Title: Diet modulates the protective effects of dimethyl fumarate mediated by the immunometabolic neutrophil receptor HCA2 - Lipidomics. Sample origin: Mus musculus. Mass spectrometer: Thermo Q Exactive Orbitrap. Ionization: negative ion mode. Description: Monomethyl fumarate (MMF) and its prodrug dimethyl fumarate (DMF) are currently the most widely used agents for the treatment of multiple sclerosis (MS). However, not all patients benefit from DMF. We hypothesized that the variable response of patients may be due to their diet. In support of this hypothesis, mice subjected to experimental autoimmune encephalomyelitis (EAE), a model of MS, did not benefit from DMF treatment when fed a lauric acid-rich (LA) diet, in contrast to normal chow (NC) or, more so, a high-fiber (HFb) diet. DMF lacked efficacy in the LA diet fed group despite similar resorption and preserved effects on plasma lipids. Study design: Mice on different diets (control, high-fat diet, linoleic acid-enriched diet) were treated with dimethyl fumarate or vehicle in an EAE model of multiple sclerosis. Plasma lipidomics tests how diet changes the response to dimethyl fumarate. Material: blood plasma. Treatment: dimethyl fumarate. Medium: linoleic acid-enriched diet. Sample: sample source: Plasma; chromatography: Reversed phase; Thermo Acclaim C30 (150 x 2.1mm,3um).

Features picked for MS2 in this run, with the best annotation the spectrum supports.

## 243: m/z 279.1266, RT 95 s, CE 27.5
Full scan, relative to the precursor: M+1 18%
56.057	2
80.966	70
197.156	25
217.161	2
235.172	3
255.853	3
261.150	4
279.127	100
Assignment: The ion is C12H23O5S-. (p = 0.99).
Peaks:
  279.127 C12H23O5S- (precursor)
  197.156 C12H21O2-
  80.966 HO3S-

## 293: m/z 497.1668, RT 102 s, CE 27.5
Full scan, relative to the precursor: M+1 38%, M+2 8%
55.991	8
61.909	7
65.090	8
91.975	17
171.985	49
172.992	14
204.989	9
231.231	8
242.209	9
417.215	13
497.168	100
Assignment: C24H33O7S2-; most likely C24H34O7S2 as [M-H]-. No structure assigned. (p = 0.95).
Structure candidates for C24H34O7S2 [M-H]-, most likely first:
  3-dodecyl-4-(4-sulfophenoxy)benzenesulfonic acid, CCCCCCCCCCCCc1cc(S(=O)(=O)O)ccc1Oc1ccc(S(=O)(=O)O)cc1, p=0.11
  4-dodecyl-2-(4-sulfophenoxy)benzenesulfonic acid, CCCCCCCCCCCCc1ccc(S(=O)(=O)O)c(Oc2ccc(S(=O)(=O)O)cc2)c1, p=0.10
  2-dodecyl-4-(4-sulfophenoxy)benzenesulfonic acid, CCCCCCCCCCCCc1cc(Oc2ccc(S(=O)(=O)O)cc2)ccc1S(=O)(=O)O, p=0.08
  5-dodecyl-2-(4-sulfophenoxy)benzenesulfonic acid, CCCCCCCCCCCCc1ccc(Oc2ccc(S(=O)(=O)O)cc2)c(S(=O)(=O)O)c1, p=0.05
  something else, p=0.66
Peaks:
  497.168 C24H33O7S2- (precursor)
  417.215 C24H33O4S-
  172.992 C6H5O4S-

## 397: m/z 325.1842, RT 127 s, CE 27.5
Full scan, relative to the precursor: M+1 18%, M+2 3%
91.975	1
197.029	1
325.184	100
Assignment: The ion is C18H29O3S-. (p = 0.99).
Structure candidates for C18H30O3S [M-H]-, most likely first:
  2-dodecylbenzenesulfonic acid, CCCCCCCCCCCCc1ccccc1S(=O)(=O)O, p=0.07
  4-(2,4,6-trimethylnonyl)benzenesulfonic acid, CCCC(C)CC(C)CC(C)Cc1ccc(S(=O)(=O)O)cc1, p=0.05
  4-(4,6,8-trimethylnonan-2-yl)benzenesulfonic acid, CC(C)CC(C)CC(C)CC(C)c1ccc(S(=O)(=O)O)cc1, p=0.04
  4-(4-methylundecan-4-yl)benzenesulfonic acid, CCCCCCCC(C)(CCC)c1ccc(S(=O)(=O)O)cc1, p=0.04
  Dodecylbenzenesulfonic acid, CCCCCCCCCCCCc1ccc(S(=O)(=O)O)cc1, p=0.04
  something else, p=0.76
Peaks:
  325.184 C18H29O3S- (precursor)
  197.029 C9H9O3S-

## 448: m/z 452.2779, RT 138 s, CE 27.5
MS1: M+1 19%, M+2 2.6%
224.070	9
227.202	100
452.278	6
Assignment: The ion is C21H43NO7P-. (p = 0.98).
Peaks:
  452.278 C21H43NO7P- (precursor)
  227.202 C14H27O2-
  224.070 C7H15NO5P-

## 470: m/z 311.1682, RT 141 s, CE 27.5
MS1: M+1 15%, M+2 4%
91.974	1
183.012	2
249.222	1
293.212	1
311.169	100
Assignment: C17H27O3S-; most likely C17H28O3S as [M-H]-. No structure assigned. (p = 0.97).
Structure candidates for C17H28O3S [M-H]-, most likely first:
  4-undecan-3-ylbenzenesulfonic acid, CCCCCCCCC(CC)c1ccc(S(=O)(=O)O)cc1, p=0.07
  4-undecan-6-ylbenzenesulfonic acid, CCCCCC(CCCCC)c1ccc(S(=O)(=O)O)cc1, p=0.04
  C11-LAS, CCCCCCC(CCCC)c1ccc(S(=O)(=O)O)cc1, p=0.03
  4-undecan-4-ylbenzenesulfonic acid, CCCCCCCC(CCC)c1ccc(S(=O)(=O)O)cc1 (in silico), p=0.03
  something else, p=0.83
Peaks:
  311.169 C17H27O3S- (precursor)
  183.012 C8H7O3S-

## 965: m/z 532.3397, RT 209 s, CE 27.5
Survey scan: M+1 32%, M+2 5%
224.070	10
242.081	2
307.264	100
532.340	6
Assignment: The ion is C27H51NO7P-. Another ion of the same compound would help confirm this. (p = 0.97).
Peaks:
  532.340 C27H51NO7P- (precursor)
  307.264 C20H35O2-
  224.070 C7H15NO5P-

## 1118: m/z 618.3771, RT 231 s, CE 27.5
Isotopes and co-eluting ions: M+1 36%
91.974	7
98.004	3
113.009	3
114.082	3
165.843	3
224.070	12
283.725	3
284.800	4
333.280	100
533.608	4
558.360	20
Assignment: Lipid: LPC 22:3 (C30H56NO7P, [M+HCOO]-). Double-bond position and branching are not determined.
Peaks:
  558.360 C29H53NO7P-
  333.280 C22H37O2-
  224.070 C7H15NO5P-

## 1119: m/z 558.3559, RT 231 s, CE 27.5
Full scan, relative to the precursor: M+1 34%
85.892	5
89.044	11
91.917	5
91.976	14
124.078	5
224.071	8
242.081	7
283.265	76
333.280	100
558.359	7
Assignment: The ion is C29H53NO7P-. Another ion of the same compound would help confirm this. (p = 0.93).
Peaks:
  558.359 C29H53NO7P- (precursor)
  333.280 C22H37O2-
  283.265 C18H35O2-
  124.078 C7H10NO-

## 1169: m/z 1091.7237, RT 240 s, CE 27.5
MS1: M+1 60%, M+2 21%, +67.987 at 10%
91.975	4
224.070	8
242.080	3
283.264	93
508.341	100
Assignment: Unassigned.

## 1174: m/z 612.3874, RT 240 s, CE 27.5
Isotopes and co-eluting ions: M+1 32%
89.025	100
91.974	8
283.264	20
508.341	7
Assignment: The ion is C29H59NO10P-. Another ion of the same compound would help confirm this. (p = 0.92).
Peaks:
  508.341 C25H51NO7P-
  283.264 C18H35O2-
  89.025 C3H5O3-

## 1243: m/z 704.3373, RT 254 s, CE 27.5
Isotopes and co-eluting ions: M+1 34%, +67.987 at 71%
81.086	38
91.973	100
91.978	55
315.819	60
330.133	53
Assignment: No annotation.

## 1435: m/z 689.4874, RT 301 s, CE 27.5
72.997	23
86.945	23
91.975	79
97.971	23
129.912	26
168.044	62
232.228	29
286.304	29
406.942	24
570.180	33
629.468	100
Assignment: Lipid: SM 30:2;O2 (C35H69N2O6P, [M+HCOO]-).
Peaks:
  629.468 C34H66N2O6P-
  232.228 C13H30NO2-
  168.044 C4H11NO4P-

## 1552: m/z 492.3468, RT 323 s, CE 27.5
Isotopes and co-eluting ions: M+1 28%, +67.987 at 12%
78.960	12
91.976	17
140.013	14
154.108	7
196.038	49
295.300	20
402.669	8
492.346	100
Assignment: The ion is C25H51NO6P-. (p = 0.99).
Peaks:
  492.346 C25H51NO6P- (precursor)
  295.300 C20H39O-
  196.038 C5H11NO5P-
  78.960 O3P-

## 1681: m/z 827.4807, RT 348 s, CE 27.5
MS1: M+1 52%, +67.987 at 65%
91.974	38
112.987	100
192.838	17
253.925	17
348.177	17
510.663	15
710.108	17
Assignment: No confident match or formula.

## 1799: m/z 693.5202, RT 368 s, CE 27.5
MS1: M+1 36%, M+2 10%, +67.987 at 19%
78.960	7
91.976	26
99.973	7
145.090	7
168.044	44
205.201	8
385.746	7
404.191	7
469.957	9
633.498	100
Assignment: Fragments are those of a sphingomyelin. Mass fits SM 30:0;O2, C35H73N2O6P, as [M+HCOO]-.
Peaks:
  633.498 C34H70N2O6P-
  168.044 C4H11NO4P-
  78.960 O3P-

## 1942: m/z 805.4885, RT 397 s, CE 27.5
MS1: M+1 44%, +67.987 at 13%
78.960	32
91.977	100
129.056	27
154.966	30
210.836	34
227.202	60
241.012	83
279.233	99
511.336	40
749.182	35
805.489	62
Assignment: Fragments are those of a phosphatidylinositol. Mass fits PI 14:0_18:2, C41H75O13P, as [M-H]-.
Peaks:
  805.489 C41H74O13P- (precursor)
  279.233 C18H31O2-
  241.012 C6H10O8P-
  227.202 C14H27O2-
  129.056 C6H9O3-
  78.960 O3P-

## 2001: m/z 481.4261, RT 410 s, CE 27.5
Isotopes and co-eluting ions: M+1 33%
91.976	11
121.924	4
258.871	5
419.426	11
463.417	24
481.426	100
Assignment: The ion is C30H57O4-. (p = 0.98).
Peaks:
  481.426 C30H57O4- (precursor)
  463.417 C30H55O3-
  419.426 C29H55O-

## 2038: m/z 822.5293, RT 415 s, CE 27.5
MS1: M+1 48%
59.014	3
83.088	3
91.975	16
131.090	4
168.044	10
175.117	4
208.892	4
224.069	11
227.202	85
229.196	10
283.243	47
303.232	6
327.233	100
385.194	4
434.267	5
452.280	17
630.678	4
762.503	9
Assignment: phosphatidylcholine; PC 14:0_22:6; C44H76NO8P; [M+HCOO]-.
Peaks:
  434.267 C21H41NO6P-
  385.194 C23H30O3P-
  303.232 C20H31O2-
  283.243 C21H31-
  229.196 C17H25-
  227.202 C14H27O2-
  224.069 C7H15NO5P-
  168.044 C4H11NO4P-

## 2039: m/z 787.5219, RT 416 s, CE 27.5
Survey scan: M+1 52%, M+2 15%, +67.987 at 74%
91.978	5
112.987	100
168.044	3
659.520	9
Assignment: The ion is C39H77N2NaO10P-. Another ion of the same compound would help confirm this. (p = 0.94)

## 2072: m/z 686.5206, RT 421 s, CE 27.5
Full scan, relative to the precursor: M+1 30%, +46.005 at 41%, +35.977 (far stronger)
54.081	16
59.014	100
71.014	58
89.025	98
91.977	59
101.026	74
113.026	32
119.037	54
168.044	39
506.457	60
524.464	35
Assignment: Lipid HexCer 32:1;O3 (C38H73NO9, [M-H]-); chains and positions are not fixed. (p = 0.93).
Peaks:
  506.457 C32H60NO3-
  119.037 C4H7O4-
  113.026 C5H5O3-
  101.026 C4H5O3-
  89.025 C3H5O3-
  71.014 C3H3O2-
  59.014 C2H3O2-

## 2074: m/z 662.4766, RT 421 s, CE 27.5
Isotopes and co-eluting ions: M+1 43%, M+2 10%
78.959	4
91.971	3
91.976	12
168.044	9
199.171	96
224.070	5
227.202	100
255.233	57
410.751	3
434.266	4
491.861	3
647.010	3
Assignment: The ion is C35H69NO8P-. (p = 0.99).
Peaks:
  255.233 C16H31O2-
  227.202 C14H27O2-
  224.070 C7H15NO5P-
  199.171 C12H23O2-
  168.044 C4H11NO4P-

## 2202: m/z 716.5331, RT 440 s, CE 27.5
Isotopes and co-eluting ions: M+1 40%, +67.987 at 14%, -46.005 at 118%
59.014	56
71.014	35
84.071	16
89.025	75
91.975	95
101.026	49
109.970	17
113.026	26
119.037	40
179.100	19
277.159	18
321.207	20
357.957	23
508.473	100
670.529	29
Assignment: The ion is C39H74NO10-. Another ion of the same compound would help confirm this. (p = 0.97).
Peaks:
  670.529 C38H72NO8-
  508.473 C32H62NO3-
  321.207 C19H29O4-
  277.159 C20H21O-
  119.037 C4H7O4-
  113.026 C5H5O3-
  101.026 C4H5O3-
  89.025 C3H5O3-
  71.014 C3H3O2-
  59.014 C2H3O2-

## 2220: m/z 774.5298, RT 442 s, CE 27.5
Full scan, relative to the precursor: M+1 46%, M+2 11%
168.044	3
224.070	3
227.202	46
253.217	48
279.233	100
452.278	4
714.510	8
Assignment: Fragments are those of a phosphatidylcholine. Mass fits PC 32:2, C40H76NO8P, as [M+HCOO]-.
Peaks:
  714.510 C39H73NO8P-
  279.233 C18H31O2-
  253.217 C16H29O2-
  227.202 C14H27O2-

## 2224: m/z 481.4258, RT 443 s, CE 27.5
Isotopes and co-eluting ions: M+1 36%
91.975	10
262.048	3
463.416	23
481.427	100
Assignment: The ion is C30H57O4-. (p = 0.90).
Peaks:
  481.427 C30H57O4- (precursor)
  463.416 C30H55O3-

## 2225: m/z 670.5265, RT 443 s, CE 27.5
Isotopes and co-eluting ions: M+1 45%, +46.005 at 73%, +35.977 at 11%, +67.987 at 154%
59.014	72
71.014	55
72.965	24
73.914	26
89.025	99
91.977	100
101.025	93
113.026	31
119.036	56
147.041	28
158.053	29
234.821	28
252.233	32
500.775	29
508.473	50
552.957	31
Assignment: The ion is C38H72NO8-. (p = 1.00) Co-elutes with 2202, which gives this ion as a fragment: possibly formed in the source.
Peaks:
  508.473 C32H62NO3-
  252.233 C16H30NO-
  119.036 C4H7O4-
  113.026 C5H5O3-
  101.025 C4H5O3-
  89.025 C3H5O3-
  71.014 C3H3O2-
  59.014 C2H3O2-

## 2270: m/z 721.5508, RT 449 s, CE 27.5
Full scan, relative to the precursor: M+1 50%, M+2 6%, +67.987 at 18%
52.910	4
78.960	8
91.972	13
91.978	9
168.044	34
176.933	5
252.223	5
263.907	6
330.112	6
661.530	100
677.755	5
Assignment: Lipid: SM 32:0;O2 (C37H77N2O6P, [M+HCOO]-).
Peaks:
  661.530 C36H74N2O6P-
  330.112 C14H21NO6P-
  168.044 C4H11NO4P-
  78.960 O3P-

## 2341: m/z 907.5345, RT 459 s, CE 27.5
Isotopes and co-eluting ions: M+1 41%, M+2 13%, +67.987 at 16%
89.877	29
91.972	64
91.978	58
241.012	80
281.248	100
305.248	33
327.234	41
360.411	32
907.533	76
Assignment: Level 3: PI 18:1_22:6 | C49H81O13P | [M-H]-.
Peaks:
  907.533 C49H80O13P- (precursor)
  305.248 C20H33O2-
  281.248 C18H33O2-
  241.012 C6H10O8P-

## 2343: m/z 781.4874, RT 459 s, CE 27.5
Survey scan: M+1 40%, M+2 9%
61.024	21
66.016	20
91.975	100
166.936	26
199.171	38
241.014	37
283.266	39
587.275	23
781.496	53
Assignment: Lipid: PI 12:0_18:0 (C39H75O13P, [M-H]-).
Peaks:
  781.496 C39H74O13P- (precursor)
  283.266 C18H35O2-
  199.171 C12H23O2-

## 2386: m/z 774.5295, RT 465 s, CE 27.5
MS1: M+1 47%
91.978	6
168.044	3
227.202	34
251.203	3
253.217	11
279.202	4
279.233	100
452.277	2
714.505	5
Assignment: Lipid: PC 32:2 (C40H76NO8P, [M+HCOO]-). Sum composition; the individual chains are not resolved.
Peaks:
  714.505 C39H73NO8P-
  279.233 C18H31O2-
  253.217 C16H29O2-
  227.202 C14H27O2-
